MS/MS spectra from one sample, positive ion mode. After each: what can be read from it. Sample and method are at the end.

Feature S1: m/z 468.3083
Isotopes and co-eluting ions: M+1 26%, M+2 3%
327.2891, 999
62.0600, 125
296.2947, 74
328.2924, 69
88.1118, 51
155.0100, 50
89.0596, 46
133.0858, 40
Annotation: Level 3: LPE 17:0 | C22H46NO7P | [M+H]+. RT = 3.7 min Collision energy 30.
Peak formulas, by exact mass: 327.2891 = C20H39O3+; 296.2947 = C19H38NO+; 155.0100 = C3H8O5P+; 133.0858 = C6H13O3+; 89.0596 = C4H9O2+; 88.1118 = C5H14N+; 62.0600 = C2H8NO+

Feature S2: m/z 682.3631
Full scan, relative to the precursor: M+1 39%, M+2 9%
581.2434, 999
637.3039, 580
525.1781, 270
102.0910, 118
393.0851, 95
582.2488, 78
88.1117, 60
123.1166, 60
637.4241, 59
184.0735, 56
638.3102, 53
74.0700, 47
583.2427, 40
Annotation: Formula C34H45F2N9O4 ([M+H]+), rings plus double bonds: 16. No structure assigned. RT = 3.7 min Collision energy 30.
Peak formulas, by exact mass: 637.3039 = C32H39F2N8O4+ (loss of C2H7N); 581.2434 = C28H31F2N8O4+; 525.1781 = C24H23F2N8O4+; 123.1166 = C9H15+; 102.0910 = C5H12NO+; 88.1117 = C5H14N+

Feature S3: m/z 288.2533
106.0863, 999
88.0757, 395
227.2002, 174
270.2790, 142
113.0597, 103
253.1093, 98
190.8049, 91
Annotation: [M+H]+ of C16H33NO3: Lauryl diethanolamide, CCCCCCCCCCCC(=O)N(CCO)CCO, or an isomer much like it. Likely class: Fatty Acyls. Estimated probability 0.97. RT = 3.7 min Collision energy 30.
Structure candidates for C16H33NO3 [M+H]+, most likely first: Lauryl diethanolamide, CCCCCCCCCCCC(=O)N(CCO)CCO (16%); something else (84%)
Peak formulas, by exact mass: 227.2002 = C14H27O2+ (loss of C2H7NO); 113.0597 = C6H9O2+; 106.0863 = C4H12NO2+; 88.0757 = C4H10NO+

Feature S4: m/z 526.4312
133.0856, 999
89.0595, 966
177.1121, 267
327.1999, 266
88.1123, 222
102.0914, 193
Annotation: Composition C27H60NO8+; not identified further. Likely class: Organooxygen compounds. Estimated probability 0.99. RT = 3.7 min Collision energy 30.
Peak formulas, by exact mass: 327.1999 = C14H31O8+

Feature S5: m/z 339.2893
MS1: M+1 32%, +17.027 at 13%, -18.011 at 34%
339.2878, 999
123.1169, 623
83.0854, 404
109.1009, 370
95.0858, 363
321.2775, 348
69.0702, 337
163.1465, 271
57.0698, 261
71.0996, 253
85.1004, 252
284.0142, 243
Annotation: Composition C21H39O3+; not identified further. May be an in-source fragment. Estimated probability 0.98. RT = 3.7 min Collision energy 30.
Peak formulas, by exact mass: 339.2878 = precursor; 321.2775 = C21H37O2+ (loss of H2O); 123.1169 = C9H15+; 109.1009 = C8H13+; 95.0858 = C7H11+; 85.1004 = C6H13+; 83.0854 = C6H11+; 69.0702 = C5H9+; 57.0698 = C4H9+

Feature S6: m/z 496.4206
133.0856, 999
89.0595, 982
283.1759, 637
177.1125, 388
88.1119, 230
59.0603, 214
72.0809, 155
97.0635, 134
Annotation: Composition C26H58NO7+; not identified further. Estimated probability 0.92. RT = 3.7 min Collision energy 30.

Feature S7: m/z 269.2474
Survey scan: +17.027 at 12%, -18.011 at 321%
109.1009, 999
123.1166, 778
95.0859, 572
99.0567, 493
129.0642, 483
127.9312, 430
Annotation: Composition C17H33O2+; not identified further. Estimated probability 0.94. RT = 3.7 min Collision energy 30.
Peak formulas, by exact mass: 123.1166 = C9H15+; 109.1009 = C8H13+; 95.0859 = C7H11+

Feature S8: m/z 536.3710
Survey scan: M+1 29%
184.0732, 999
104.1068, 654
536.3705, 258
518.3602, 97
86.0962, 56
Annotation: LPC 19:1, C27H54NO7P, [M+H]+; lysophosphatidylcholine by its class-specific fragments. Double-bond position and branching are not determined. RT = 3.7 min Collision energy 30.
Peak formulas, by exact mass: 536.3705 = precursor; 518.3602 = C27H53NO6P+ (loss of H2O); 184.0732 = C5H15NO4P+; 104.1068 = C5H14NO+; 86.0962 = C5H12N+

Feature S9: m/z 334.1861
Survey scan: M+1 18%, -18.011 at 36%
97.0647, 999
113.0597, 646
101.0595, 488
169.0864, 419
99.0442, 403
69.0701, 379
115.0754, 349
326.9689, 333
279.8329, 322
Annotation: Composition C15H28NO7+; not identified further. Estimated probability 0.97. RT = 3.7 min Collision energy 30.
Peak formulas, by exact mass: 169.0864 = C9H13O3+; 115.0754 = C6H11O2+; 113.0597 = C6H9O2+; 101.0595 = C5H9O2+; 99.0442 = C5H7O2+; 97.0647 = C6H9O+; 69.0701 = C5H9+

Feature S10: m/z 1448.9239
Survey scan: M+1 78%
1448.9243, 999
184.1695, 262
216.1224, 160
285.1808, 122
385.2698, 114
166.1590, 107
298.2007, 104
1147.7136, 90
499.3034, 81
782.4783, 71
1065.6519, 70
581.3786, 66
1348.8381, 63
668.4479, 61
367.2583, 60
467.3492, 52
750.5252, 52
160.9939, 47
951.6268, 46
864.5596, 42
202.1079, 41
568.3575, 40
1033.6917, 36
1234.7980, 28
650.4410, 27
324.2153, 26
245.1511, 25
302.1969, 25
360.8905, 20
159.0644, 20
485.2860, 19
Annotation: No confident match or formula. RT = 3.7 min Collision energy 30.

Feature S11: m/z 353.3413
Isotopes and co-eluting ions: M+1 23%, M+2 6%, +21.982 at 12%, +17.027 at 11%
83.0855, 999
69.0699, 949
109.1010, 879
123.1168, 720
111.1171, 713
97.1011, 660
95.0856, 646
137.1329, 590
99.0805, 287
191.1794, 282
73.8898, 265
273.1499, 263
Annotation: C23H45O2+; most likely C23H44O2 as [M+H]+. No structure assigned. Estimated probability 0.72. RT = 3.7 min Collision energy 30.
Peak formulas, by exact mass: 191.1794 = C14H23+; 137.1329 = C10H17+; 123.1168 = C9H15+; 111.1171 = C8H15+; 109.1010 = C8H13+; 99.0805 = C6H11O+; 97.1011 = C7H13+; 95.0856 = C7H11+; 83.0855 = C6H11+; 69.0699 = C5H9+

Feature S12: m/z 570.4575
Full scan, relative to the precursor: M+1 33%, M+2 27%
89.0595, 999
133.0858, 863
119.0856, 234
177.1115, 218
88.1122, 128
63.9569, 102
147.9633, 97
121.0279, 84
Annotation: C29H64NO9+; most likely C29H60O9 as [M+NH4]+. No structure assigned. Likely class: Organooxygen compounds. Estimated probability 0.92. RT = 3.7 min Collision energy 30.
Structure candidates for C29H60O9 [M+NH4]+, most likely first: CCCCCCCCCCCC(C)OCCOCCOCCOCCOCCOCCOCCOCCO (26%); CCCCCCCCCCCCCOCCOCCOCCOCCOCCOCCOCCOCCO (14%); CCCCCCCCCCC(CC)OCCOCCOCCOCCOCCOCCOCCOCCO (in silico) (4%); CCCCCCC(CCCCCC)OCCOCCOCCOCCOCCOCCOCCOCCO (in silico) (3%); something else (53%)
Peak formulas, by exact mass: 177.1115 = C8H17O4+; 133.0858 = C6H13O3+; 121.0279 = C7H5O2+; 119.0856 = C9H11+; 89.0595 = C4H9O2+

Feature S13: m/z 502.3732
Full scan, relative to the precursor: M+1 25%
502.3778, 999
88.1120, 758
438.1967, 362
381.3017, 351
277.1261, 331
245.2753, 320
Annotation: No confident match or formula. RT = 3.8 min Collision energy 30.

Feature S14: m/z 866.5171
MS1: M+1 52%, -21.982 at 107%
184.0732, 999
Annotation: No confident match or formula. RT = 3.8 min Collision energy 30.

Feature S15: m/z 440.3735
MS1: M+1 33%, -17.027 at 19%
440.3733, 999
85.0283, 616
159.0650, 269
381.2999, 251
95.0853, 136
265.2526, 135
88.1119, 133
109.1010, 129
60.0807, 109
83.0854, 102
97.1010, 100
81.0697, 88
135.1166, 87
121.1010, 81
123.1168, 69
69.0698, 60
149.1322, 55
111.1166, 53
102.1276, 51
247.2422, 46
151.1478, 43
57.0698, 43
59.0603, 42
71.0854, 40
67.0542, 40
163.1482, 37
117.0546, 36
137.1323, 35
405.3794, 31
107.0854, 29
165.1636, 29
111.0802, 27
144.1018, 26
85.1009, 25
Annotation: Fragments are those of a acylcarnitine. Mass fits CAR 19:1, C26H49NO4, as [M+H]+. RT = 3.8 min Collision energy 30.
Peak formulas, by exact mass: 440.3733 = precursor; 381.2999 = C23H41O4+ (loss of C3H9N); 265.2526 = C18H33O+; 247.2422 = C18H31+; 165.1636 = C12H21+; 163.1482 = C12H19+; 159.0650 = C7H11O4+; 151.1478 = C11H19+; 149.1322 = C11H17+; 144.1018 = C7H14NO2+; 137.1323 = C10H17+; 135.1166 = C10H15+; 123.1168 = C9H15+; 121.1010 = C9H13+; 117.0546 = C5H9O3+; 111.1166 = C8H15+; 111.0802 = C7H11O+; 109.1010 = C8H13+; 107.0854 = C8H11+; 102.1276 = C6H16N+; 97.1010 = C7H13+; 95.0853 = C7H11+; 88.1119 = C5H14N+; 85.1009 = C6H13+; 85.0283 = C4H5O2+; 83.0854 = C6H11+; 81.0697 = C6H9+; 71.0854 = C5H11+; 69.0698 = C5H9+; 67.0542 = C5H7+; 60.0807 = C3H10N+; 57.0698 = C4H9+

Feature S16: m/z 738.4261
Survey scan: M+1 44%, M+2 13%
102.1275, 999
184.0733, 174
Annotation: No confident match or formula. RT = 3.8 min Collision energy 30.

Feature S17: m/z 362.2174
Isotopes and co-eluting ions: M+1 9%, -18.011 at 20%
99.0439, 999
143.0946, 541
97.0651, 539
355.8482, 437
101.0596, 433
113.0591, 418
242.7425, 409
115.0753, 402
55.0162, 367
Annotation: Composition C17H32NO7+; not identified further. Estimated probability 0.97. RT = 3.8 min Collision energy 30.
Peak formulas, by exact mass: 115.0753 = C6H11O2+; 113.0591 = C6H9O2+; 101.0596 = C5H9O2+; 99.0439 = C5H7O2+; 97.0651 = C6H9O+

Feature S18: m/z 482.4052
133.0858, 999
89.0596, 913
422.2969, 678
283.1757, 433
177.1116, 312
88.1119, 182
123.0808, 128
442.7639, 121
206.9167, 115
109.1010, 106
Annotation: C25H56NO7+; most likely C25H52O7 as [M+NH4]+. No structure assigned. Likely class: Organooxygen compounds. Estimated probability 0.90. RT = 3.8 min Collision energy 30.
Structure candidates for C25H52O7 [M+NH4]+, most likely first: CCCCCCCCCCCCCOCCOCCOCCOCCOCCOCCO (28%); CCCCCCCCCCCC(C)OCCOCCOCCOCCOCCOCCO (in silico) (6%); something else (66%)
Peak formulas, by exact mass: 123.0808 = C8H11O+; 109.1010 = C8H13+

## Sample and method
Sample origin: Caenorhabditis elegans
Instrument: Thermo Orbitrap ID-X Tribrid
Method: positive mode lipidomics, C18
Medium: NGM plates with OP50, 51 mM NaCl
Genotype: wild type
Material: whole worms (day 1 adults)
Time: day 1 adult
Run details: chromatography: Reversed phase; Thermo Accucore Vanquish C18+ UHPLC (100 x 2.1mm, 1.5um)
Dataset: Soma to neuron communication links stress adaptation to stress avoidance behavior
